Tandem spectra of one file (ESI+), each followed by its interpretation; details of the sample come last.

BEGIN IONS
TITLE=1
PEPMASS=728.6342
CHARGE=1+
46.0640 21
135.1104 18
161.1320 16 C12H17+
369.3508 100 C27H45+
398.2476 19
456.8237 19
494.0284 19
613.4899 29
617.5944 39
669.4307 28
END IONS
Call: The ion is best explained as C50H82NO2+.

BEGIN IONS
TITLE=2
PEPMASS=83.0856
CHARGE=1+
41.0389 58 C3H5+ loss of C3H6
41.0599 3
42.0349 52
53.0359 4
54.9472 14
55.0544 100 C4H7+ loss of C2H4
68.0489 3
END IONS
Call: The ion is C6H11+. Estimated probability 0.96.

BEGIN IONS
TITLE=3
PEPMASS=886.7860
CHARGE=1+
263.2337 7
587.5002 16 C38H67O4+
589.5191 100 C38H69O4+
590.5215 19
599.5015 63 C39H67O4+
600.5048 8
601.5126 19
869.7538 22 C56H101O6+ loss of NH3
870.7593 8
886.7846 42 C56H104NO6+ (precursor)
END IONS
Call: triacylglycerol; TG 53:4; C56H100O6; [M+NH4]+. Sum composition; the individual chains are not resolved.

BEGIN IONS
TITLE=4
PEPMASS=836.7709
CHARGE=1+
57.0665 10
537.4834 100
538.4808 10 C33H64NO4+
549.4838 24
563.5022 79 C36H67O4+
577.5112 23
578.5153 10
591.5274 10
619.4367 11
836.7625 12 C52H102NO6+ (precursor)
END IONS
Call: [M+NH4]+ of TG 49:1, C52H98O6 (rule-based lipid annotation).

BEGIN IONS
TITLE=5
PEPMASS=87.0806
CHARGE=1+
43.0181 100 C2H3O+ loss of C3H8
43.0425 2
45.0341 65 C2H5O+ loss of C3H6
55.0542 61 C4H7+ loss of CH4O
55.0769 4
56.9423 10
58.9327 7
59.0502 7
69.9328 20
70.9422 30
END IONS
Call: C5H11O+; most likely C5H10O as [M+H]+. No structure assigned. Class: Organooxygen compounds. Estimated probability 0.99.
Candidates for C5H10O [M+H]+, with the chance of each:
  0.25 2-methyl-3-buten-2-ol, C=CC(C)(C)O
  0.12 2-Pentanone, CCCC(C)=O
  0.06 Pentanal, CCCCC=O
  0.57 none of these

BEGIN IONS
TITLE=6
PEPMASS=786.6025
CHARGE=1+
46.0657 8 C2H8N+
86.0990 3
124.9988 3
184.0728 100 C5H15NO4P+
185.0759 4
361.2737 4
514.8823 5
786.5975 49 C44H85NO8P+ (precursor)
END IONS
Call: PC 36:2, C44H84NO8P, [M+H]+; phosphatidylcholine by its class-specific fragments.

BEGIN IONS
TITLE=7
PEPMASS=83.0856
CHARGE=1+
41.0386 50 C3H5+ loss of C3H6
42.0341 44
55.0547 100 C4H7+ loss of C2H4
END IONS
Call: The ion is C6H11+. Estimated probability 0.96.

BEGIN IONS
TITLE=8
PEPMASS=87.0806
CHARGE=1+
40.9691 15
42.9665 20
45.0340 40 C2H5O+ loss of C3H6
53.0378 18 C4H5+ loss of CH6O
53.9398 18
55.0540 100 C4H7+ loss of CH4O
55.0846 4
58.0639 12
69.9335 27
70.9427 40
END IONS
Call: C5H11O+; most likely C5H10O as [M+H]+. No structure assigned. Class: Organooxygen compounds. Estimated probability 0.97.

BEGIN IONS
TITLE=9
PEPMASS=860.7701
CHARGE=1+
226.9502 22
263.2359 23 C18H31O+
339.2902 24 C24H37N+•
561.4831 100
563.5031 75 C36H67O4+
575.5021 50 C37H67O4+
587.5029 46 C38H67O4+
601.5137 39
603.5297 64
860.7612 61 C54H102NO6+ (precursor)
END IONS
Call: Precursor ion composition C54H102NO6+; no structure assigned.

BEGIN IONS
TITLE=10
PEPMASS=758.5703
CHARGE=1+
62.9628 4
167.0677 3
177.1153 3
184.0721 100 C5H15NO4P+
185.0751 4
578.8287 3
639.5621 3
758.5651 59 C42H81NO8P+ (precursor)
END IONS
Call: Lipid: PC 34:2 (C42H80NO8P, [M+H]+). Sum composition; the individual chains are not resolved.

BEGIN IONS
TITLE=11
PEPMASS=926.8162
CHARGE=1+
46.0657 100
81.0717 3
602.5264 3
603.5338 4 C39H71O4+
626.5161 3
627.5359 3
629.5460 5
908.8705 4
909.7811 4
926.8069 13 C59H108NO6+ (precursor)
END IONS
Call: The ion is C59H108NO6+. Class: Glycerolipids. Estimated probability 0.93.

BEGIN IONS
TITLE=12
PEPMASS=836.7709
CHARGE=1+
537.4855 100 C34H65O4+
538.4931 12
549.4832 15
563.5009 68 C36H67O4+
564.5028 9
565.5192 9 C36H69O4+
577.5182 48 C37H69O4+
578.5180 5
591.5305 14
836.7641 30 C52H102NO6+ (precursor)
END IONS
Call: triacylglycerol; TG 49:1; C52H98O6; [M+NH4]+. Sum composition; the individual chains are not resolved.

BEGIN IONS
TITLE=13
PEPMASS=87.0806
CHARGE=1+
43.0176 80 C2H3O+ loss of C3H8
44.9961 9
55.0548 100 C4H7+ loss of CH4O
57.0317 31
58.0628 10
59.0486 23 C3H7O+ loss of C2H4
69.9345 31
70.9397 35
END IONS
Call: C5H11O+; most likely C5H10O as [M+H]+. No structure assigned. Class: Organooxygen compounds. Estimated probability 0.97.
Candidates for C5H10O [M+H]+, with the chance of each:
  0.14 2-Pentanone, CCCC(C)=O
  0.05 2-methyl-3-buten-2-ol, C=CC(C)(C)O
  0.05 2-penten-1-ol, CCC=CCO
  0.03 PRENOL, CC(C)=CCO
  0.73 none of these

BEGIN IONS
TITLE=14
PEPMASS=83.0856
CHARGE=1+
41.0389 75 C3H5+ loss of C3H6
42.0336 71
54.9474 25
55.0541 100 C4H7+ loss of C2H4
56.0492 44
END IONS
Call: The ion is C6H11+. Estimated probability 0.98.

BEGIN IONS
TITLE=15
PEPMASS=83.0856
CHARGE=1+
41.0378 17 C3H5+ loss of C3H6
42.0341 44
53.0389 26 C4H5+ loss of C2H6
54.9465 23
55.0545 100 C4H7+ loss of C2H4
56.0499 62
56.0764 2
68.0344 5
END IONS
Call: The ion is C6H11+. Estimated probability 0.98.

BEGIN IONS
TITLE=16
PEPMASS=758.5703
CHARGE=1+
86.0974 6
184.0719 100 C9H12O4+•
200.9511 2
209.1146 2
226.9502 2
480.2624 2
523.3738 3
607.3940 2
758.5697 83 C42H81NO8P+ (precursor)
END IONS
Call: phosphatidylcholine; PC 34:2; C42H80NO8P; [M+H]+. Sum composition; the individual chains are not resolved.

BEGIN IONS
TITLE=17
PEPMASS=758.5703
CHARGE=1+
64.9774 2
95.0616 4
184.0721 100 C5H15NO4P+
758.5670 51 C42H81NO8P+ (precursor)
END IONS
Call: phosphatidylcholine; PC 34:2; C42H80NO8P; [M+H]+.

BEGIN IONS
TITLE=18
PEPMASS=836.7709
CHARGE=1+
69.0692 15 C5H9+
517.8953 9
537.4866 91 C34H65O4+
538.4859 19
549.4854 12 C35H65O4+
550.4800 18 C34H64NO4+
551.5024 23 C35H67O4+
563.5012 100 C36H67O4+
577.5172 43 C37H69O4+
836.7716 15 C52H102NO6+ (precursor)
END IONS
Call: [M+NH4]+ of TG 49:1, C52H98O6 (rule-based lipid annotation).

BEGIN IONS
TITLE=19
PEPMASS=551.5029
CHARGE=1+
45.0337 8 C2H5O+
57.0698 25 C4H9+
71.0860 15 C5H11+
74.0962 7
85.1006 15 C6H13+
95.0857 9 C7H11+
109.1002 11 C8H13+
123.1162 8 C9H15+
239.2345 12
551.5007 100 C35H67O4+ (precursor)
END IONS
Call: The ion is C35H67O4+. Class: Glycerolipids. Estimated probability 0.99.

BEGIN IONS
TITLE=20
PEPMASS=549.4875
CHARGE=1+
57.0712 9
71.0854 11 C5H11+
81.0703 11 C6H9+
83.0859 9 C6H11+
85.1017 9 C6H13+
95.0857 15 C7H11+
121.1007 8 C9H13+
123.1177 8
265.2484 10
549.4846 100 C35H65O4+ (precursor)
END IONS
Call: C35H65O4+; most likely C35H66O5 as [M+H-H2O]+. No structure assigned. Class: Glycerolipids. Estimated probability 0.93.

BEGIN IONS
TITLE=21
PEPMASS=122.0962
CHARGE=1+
41.0394 13 C3H5+ loss of C5H7N
53.0386 11 C4H5+ loss of C4H7N
77.0383 39 C6H5+ loss of C2H7N
79.0545 31 C6H7+ loss of C2H5N
81.0698 6 C6H9+ loss of C2H3N
95.0442 12
106.0659 9
107.0715 6
120.0798 4
122.0963 100 C8H12N+ (precursor)
END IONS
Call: The ion is C8H12N+. Class: Pyridines and derivatives. Estimated probability 1.00.

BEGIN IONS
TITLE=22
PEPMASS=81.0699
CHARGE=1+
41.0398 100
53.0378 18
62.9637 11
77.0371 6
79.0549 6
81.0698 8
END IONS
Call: Unknown.

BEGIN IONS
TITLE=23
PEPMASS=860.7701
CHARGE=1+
261.2265 64
537.4883 58 C34H65O4+
561.4827 82
563.5013 100 C36H67O4+
575.4998 64 C37H67O4+
587.5007 88 C38H67O4+
601.5132 73
603.5356 75 C39H71O4+
843.7404 59 C54H99O6+ loss of NH3
860.7615 69 C54H102NO6+ (precursor)
END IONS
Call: The ion is best explained as C54H102NO6+.

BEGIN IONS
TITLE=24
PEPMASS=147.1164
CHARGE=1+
41.0400 34
55.0550 28 C4H7+ loss of C7H8
59.9312 49
77.0375 32 C6H5+ loss of C5H10
81.0691 37 C6H9+ loss of C5H6
86.9403 34
90.9028 37
91.0544 100 C7H7+ loss of C4H8
105.0691 86 C8H9+ loss of C3H6
145.0993 36
END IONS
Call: The ion is C11H15+. Estimated probability 0.98.

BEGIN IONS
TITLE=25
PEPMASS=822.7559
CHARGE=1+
64.9780 8
184.0694 9
285.2406 9 C17H33O3+
439.8330 9
523.4689 75 C33H63O4+
549.4859 100 C35H65O4+
551.5031 36 C35H67O4+
552.4952 14 C34H66NO4+
577.5195 34 C37H69O4+
822.7594 10 C51H100NO6+ (precursor)
END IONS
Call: triacylglycerol; TG 48:1; C51H96O6; [M+NH4]+.

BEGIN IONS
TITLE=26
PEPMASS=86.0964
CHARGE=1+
41.0392 100 C3H5+ loss of C2H7N
44.0128 53
44.0494 38 C2H6N+ loss of C3H6
53.9391 40
56.0499 26 C3H6N+ loss of C2H6
57.9358 33
58.0654 42 C3H8N+ loss of C2H4
67.9350 43
69.0708 19
86.0945 31
END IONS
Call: C5H12N+; most likely C5H11N as [M+H]+. No structure assigned. Estimated probability 0.96.
Candidates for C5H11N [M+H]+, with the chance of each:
  0.21 Piperidine, C1CCNCC1
  0.10 Cyclopentylamine, NC1CCCC1
  0.69 none of these

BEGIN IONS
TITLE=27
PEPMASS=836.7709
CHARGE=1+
85.1003 10 C6H13+
137.1310 11
537.4890 100
538.4937 20
549.4896 27
563.5016 84 C36H67O4+
564.5055 20
577.5164 70 C37H69O4+
591.5336 8 C38H71O4+
836.7645 26 C52H102NO6+ (precursor)
END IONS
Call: triacylglycerol; TG 49:1; C52H98O6; [M+NH4]+. Sum composition; the individual chains are not resolved.

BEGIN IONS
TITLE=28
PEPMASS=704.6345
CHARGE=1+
88.1112 30 C5H14N+
104.1064 39 C5H14NO+
149.1300 37
161.1278 19
193.1958 19
316.8537 10
369.3507 100 C27H45+
468.8284 14
628.6658 11
704.6370 13 C48H82NO2+ (precursor)
END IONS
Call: Formula only (level 4): ion C48H82NO2+; adduct uncertain.

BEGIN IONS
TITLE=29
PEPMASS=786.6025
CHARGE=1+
86.0972 5 C5H12N+
124.9980 4
184.0725 100 C5H15NO4P+
185.0736 4
186.0738 8
378.9084 4
582.8718 3
722.9440 4
754.9839 6
786.6023 47 C44H85NO8P+ (precursor)
END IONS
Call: phosphatidylcholine; PC 36:2; C44H84NO8P; [M+H]+.

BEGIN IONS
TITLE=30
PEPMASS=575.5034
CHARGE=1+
57.0694 14 C4H9+
64.9772 13
67.0548 12 C5H7+
71.0859 16 C5H11+
81.0701 16 C6H9+
95.0850 18 C7H11+
123.1159 14 C9H15+
239.2344 8
263.2374 12 C18H31O+
575.5009 100 C37H67O4+ (precursor)
END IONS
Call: C37H67O4+; most likely C37H68O5 as [M+H-H2O]+. No structure assigned. Class: Glycerolipids. Estimated probability 0.90.

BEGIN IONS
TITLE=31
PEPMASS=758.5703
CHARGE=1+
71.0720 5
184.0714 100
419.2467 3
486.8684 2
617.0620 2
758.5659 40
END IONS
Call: phosphatidylcholine; PC 34:2; C42H80NO8P; [M+H]+.

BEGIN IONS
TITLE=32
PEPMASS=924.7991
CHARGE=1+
90.9768 30
315.2679 37 C22H35O+
575.4979 59
601.5223 28
603.5336 51 C39H71O4+
625.5086 81
627.5336 75 C41H71O4+
651.5314 43 C43H71O4+
907.7648 41
924.7938 100 C59H106NO6+ (precursor)
END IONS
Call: triacylglycerol; TG 56:6; C59H102O6; [M+NH4]+.

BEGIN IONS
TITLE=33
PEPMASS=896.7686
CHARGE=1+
83.0829 20
85.1012 19 C6H13+
293.2235 27
311.2291 18
313.2709 15
551.5015 100 C35H67O4+
601.5073 16 C38H67NO4+•
623.4991 32
829.7084 19 C56H93O4+ loss of CH9NO2
896.7670 49 C57H102NO6+ (precursor)
END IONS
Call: [M+NH4]+ of TG 54:6, C57H98O6 (rule-based lipid annotation). Sum composition; the individual chains are not resolved.

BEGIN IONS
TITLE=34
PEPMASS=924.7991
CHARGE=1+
95.0859 19 C7H11+
263.2331 12
345.2742 12
599.4995 41
601.5193 42 C39H69O4+
625.5164 59 C41H69O4+
627.5344 86 C41H71O4+
628.5325 13
907.7698 44 C59H103O6+ loss of NH3
924.7958 100 C59H106NO6+ (precursor)
END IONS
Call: triacylglycerol; TG 56:6; C59H102O6; [M+NH4]+.

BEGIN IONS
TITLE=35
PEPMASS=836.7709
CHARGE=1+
81.0683 16
86.0991 18
537.4819 66
549.4861 17 C35H65O4+
551.5049 19
563.5012 100 C36H67O4+
564.4965 16 C35H66NO4+
577.5164 81 C37H69O4+
578.5195 12
836.7688 44 C52H102NO6+ (precursor)
END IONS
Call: [M+NH4]+ of TG 49:1, C52H98O6 (rule-based lipid annotation).

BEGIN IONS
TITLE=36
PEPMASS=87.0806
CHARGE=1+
43.0184 100 C2H3O+ loss of C3H8
45.0345 20
55.0536 38 C4H7+ loss of CH4O
65.0726 4
69.9342 71
70.9407 25
72.0536 16
END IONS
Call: C5H11O+; most likely C5H10O as [M+H]+. No structure assigned. Class: Organooxygen compounds. Estimated probability 0.98.
Candidates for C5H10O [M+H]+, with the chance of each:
  0.25 2-methyl-3-buten-2-ol, C=CC(C)(C)O
  0.12 2-Pentanone, CCCC(C)=O
  0.06 Pentanal, CCCCC=O
  0.57 none of these

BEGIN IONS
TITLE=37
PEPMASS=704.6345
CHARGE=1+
136.1178 45
184.0707 31
187.1494 53
216.9211 97
362.9139 46
369.3492 100 C27H45+
430.9137 32
436.9362 53
568.8328 29
657.9951 40
END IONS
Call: cholesteryl ester; CE 21:4; C48H78O2; [M+NH4]+.

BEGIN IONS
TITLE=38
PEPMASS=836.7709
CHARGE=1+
83.0844 13 C6H11+
107.0861 12 C8H11+
247.2410 12 C18H31+
537.4818 83
538.4862 18
549.4835 13
563.5025 100 C36H67O4+
564.5054 10
577.5197 50 C37H69O4+
836.7673 22 C52H102NO6+ (precursor)
END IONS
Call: Level 3: TG 49:1 | C52H98O6 | [M+NH4]+.

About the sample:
Sample origin: Homo sapiens
Instrument: 6545 Q-TOF LC/MS
Project: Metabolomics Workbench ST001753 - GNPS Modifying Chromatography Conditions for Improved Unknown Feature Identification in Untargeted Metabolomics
